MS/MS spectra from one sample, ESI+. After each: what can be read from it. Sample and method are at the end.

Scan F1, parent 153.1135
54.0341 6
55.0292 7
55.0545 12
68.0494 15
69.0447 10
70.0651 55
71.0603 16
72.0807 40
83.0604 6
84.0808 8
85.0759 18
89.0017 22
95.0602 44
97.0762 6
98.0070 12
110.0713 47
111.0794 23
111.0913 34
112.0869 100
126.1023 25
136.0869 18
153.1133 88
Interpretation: Ion formula C7H13N4+; adduct and structure open. Estimated probability 0.99. Elutes at 8.4 min.
Fragment ions: 54.0341 C3H4N+ (C4H9N3 lost); 55.0292 C2H3N2+ (C5H10N2 lost); 55.0545 C4H7+ (C3H6N4 lost); 68.0494 C4H6N+ (C3H7N3 lost); 69.0447 C3H5N2+ (C4H8N2 lost); 70.0651 C4H8N+ (C3H5N3 lost); 71.0603 C3H7N2+ (C4H6N2 lost); 72.0807 C4H10N+ (C3H3N3 lost); 83.0604 C4H7N2+ (C3H6N2 lost); 84.0808 C5H10N+ (C2H3N3 lost); 85.0759 C4H9N2+ (C3H4N2 lost); 95.0602 C5H7N2+ (C2H6N2 lost); 97.0762 C5H9N2+ (C2H4N2 lost); 110.0713 C5H8N3+ (C2H5N lost); 111.0913 C6H11N2+ (CH2N2 lost); 112.0869 C5H10N3+ (C2H3N lost); 126.1023 C6H12N3+ (HCN lost); 136.0869 C7H10N3+ (NH3 lost); 153.1133 precursor

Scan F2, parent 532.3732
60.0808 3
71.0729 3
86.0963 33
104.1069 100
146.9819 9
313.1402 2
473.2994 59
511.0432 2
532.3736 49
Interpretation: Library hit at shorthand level: LPC O-18:0 | C26H56NO6P | [M+Na]+. (ether lysophosphatidylcholine). Elutes at 8.4 min.
Fragment ions: 60.0808 C3H10N+; 86.0963 C5H12N+; 104.1069 C5H14NO+; 146.9819 C2H5NaO4P+; 473.2994 C23H47NaO6P+ (C3H9N lost); 532.3736 precursor

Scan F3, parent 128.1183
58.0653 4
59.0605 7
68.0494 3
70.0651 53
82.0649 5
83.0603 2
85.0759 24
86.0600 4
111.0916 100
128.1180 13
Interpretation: Likely formula C6H13N3 ([M+H]+, ion C6H14N3+). Estimated probability 0.91. Elutes at 8.4 min.
Fragment ions: 59.0605 C2H7N2+ (C4H7N lost); 70.0651 C4H8N+ (C2H6N2 lost); 82.0649 C5H8N+ (CH6N2 lost); 85.0759 C4H9N2+ (C2H5N lost); 111.0916 C6H11N2+ (NH3 lost); 128.1180 precursor
Ranked candidates for C6H13N3 [M+H]+: 2-(2-methyl-4,5-dihydroimidazol-1-yl)ethanamine, CC1=NCCN1CCN 0.23; (2-methyl-1,4,5,6-tetrahydropyrimidin-6-yl)methanamine, CC1=NCCC(CN)N1 0.06; 2,6-dimethyl-1,4,5,6-tetrahydropyrimidin-4-amine, CC1=NC(N)CC(C)N1 0.04; not listed 0.67

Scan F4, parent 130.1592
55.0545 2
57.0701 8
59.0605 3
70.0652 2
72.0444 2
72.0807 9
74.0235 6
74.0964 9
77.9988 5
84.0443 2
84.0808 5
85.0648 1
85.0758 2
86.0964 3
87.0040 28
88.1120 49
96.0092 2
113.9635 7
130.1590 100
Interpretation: Ion formula C8H20N+; adduct and structure open. Likely class: Organonitrogen compounds. Estimated probability 0.96. Elutes at 8.4 min.
Fragment ions: 55.0545 C4H7+ (C4H13N lost); 57.0701 C4H9+ (C4H11N lost); 72.0807 C4H10N+ (C4H10 lost); 74.0964 C4H12N+ (C4H8 lost); 86.0964 C5H12N+ (C3H8 lost); 88.1120 C5H14N+ (C3H6 lost); 130.1590 precursor

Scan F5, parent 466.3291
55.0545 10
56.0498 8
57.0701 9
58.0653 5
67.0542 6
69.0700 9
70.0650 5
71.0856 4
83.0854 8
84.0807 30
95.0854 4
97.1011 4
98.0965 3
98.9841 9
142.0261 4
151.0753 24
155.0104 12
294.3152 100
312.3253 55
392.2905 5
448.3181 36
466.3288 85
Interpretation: Likely formula C23H48NO6P ([M+H]+, ion C23H49NO6P+). Likely class: Glycerophospholipids. Estimated probability 0.97. Elutes at 8.4 min.
Fragment ions: 55.0545 C4H7+; 56.0498 C3H6N+; 57.0701 C4H9+; 58.0653 C3H8N+; 67.0542 C5H7+; 69.0700 C5H9+; 70.0650 C4H8N+; 83.0854 C6H11+; 84.0807 C5H10N+; 95.0854 C7H11+; 98.9841 H4O4P+; 151.0753 C9H11O2+; 155.0104 C3H8O5P+; 294.3152 C20H40N+ (C3H9O6P lost); 312.3253 C20H42NO+ (C3H7O5P lost); 448.3181 C23H47NO5P+ (H2O lost); 466.3288 precursor

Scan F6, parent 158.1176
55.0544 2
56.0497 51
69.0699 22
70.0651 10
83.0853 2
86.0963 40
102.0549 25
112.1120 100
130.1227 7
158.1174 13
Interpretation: Likely formula C8H15NO2 ([M+H]+, ion C8H16NO2+). Likely class: Carboxylic acids and derivatives. Estimated probability 0.87. Elutes at 8.4 min.
Fragment ions: 56.0497 C3H6N+ (C5H10O2 lost); 69.0699 C5H9+ (C3H7NO2 lost); 70.0651 C4H8N+ (C4H8O2 lost); 86.0963 C5H12N+ (C3H4O2 lost); 102.0549 C4H8NO2+ (C4H8 lost); 112.1120 C7H14N+ (CH2O2 lost); 130.1227 C7H16NO+ (CO lost); 158.1174 precursor
Ranked candidates for C8H15NO2 [M+H]+: 2-(ethenylamino)-4-methylpentanoic acid, C=CNC(CC(C)C)C(=O)O 0.13; 2-methyl-4-(2-methylpropyl)-1,3-oxazolidin-5-one, CC(C)CC1NC(C)OC1=O 0.04; not listed 0.83

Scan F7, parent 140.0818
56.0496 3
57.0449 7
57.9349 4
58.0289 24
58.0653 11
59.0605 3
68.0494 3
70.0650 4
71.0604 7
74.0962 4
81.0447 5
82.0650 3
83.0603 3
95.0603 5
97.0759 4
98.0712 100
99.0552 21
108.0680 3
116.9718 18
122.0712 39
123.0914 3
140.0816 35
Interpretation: Ion formula C6H10N3O+; adduct and structure open. Estimated probability 0.99. Elutes at 8.4 min.
Fragment ions: 57.0449 C2H5N2+ (C4H5NO lost); 58.0289 C2H4NO+ (C4H6N2 lost); 58.0653 C3H8N+ (C3H2N2O lost); 70.0650 C4H8N+ (C2H2N2O lost); 71.0604 C3H7N2+ (C3H3NO lost); 81.0447 C4H5N2+ (C2H5NO lost); 95.0603 C5H7N2+ (CH3NO lost); 98.0712 C4H8N3+ (C2H2O lost); 99.0552 C4H7N2O+ (C2H3N lost); 122.0712 C6H8N3+ (H2O lost); 140.0816 precursor

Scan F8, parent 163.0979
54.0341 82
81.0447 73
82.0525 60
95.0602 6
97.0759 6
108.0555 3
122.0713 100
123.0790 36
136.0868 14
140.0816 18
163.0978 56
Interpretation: Ion formula C8H11N4+; adduct and structure open. Estimated probability 1.00. Elutes at 8.4 min.
Fragment ions: 54.0341 C3H4N+ (C5H7N3 lost); 81.0447 C4H5N2+ (C4H6N2 lost); 95.0602 C5H7N2+ (C3H4N2 lost); 97.0759 C5H9N2+ (C3H2N2 lost); 122.0713 C6H8N3+ (C2H3N lost); 123.0790 C6H9N3+•; 136.0868 C7H10N3+ (HCN lost); 163.0978 precursor

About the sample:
Source: Mus musculus
Mass spectrometer: Q Exactive
Title: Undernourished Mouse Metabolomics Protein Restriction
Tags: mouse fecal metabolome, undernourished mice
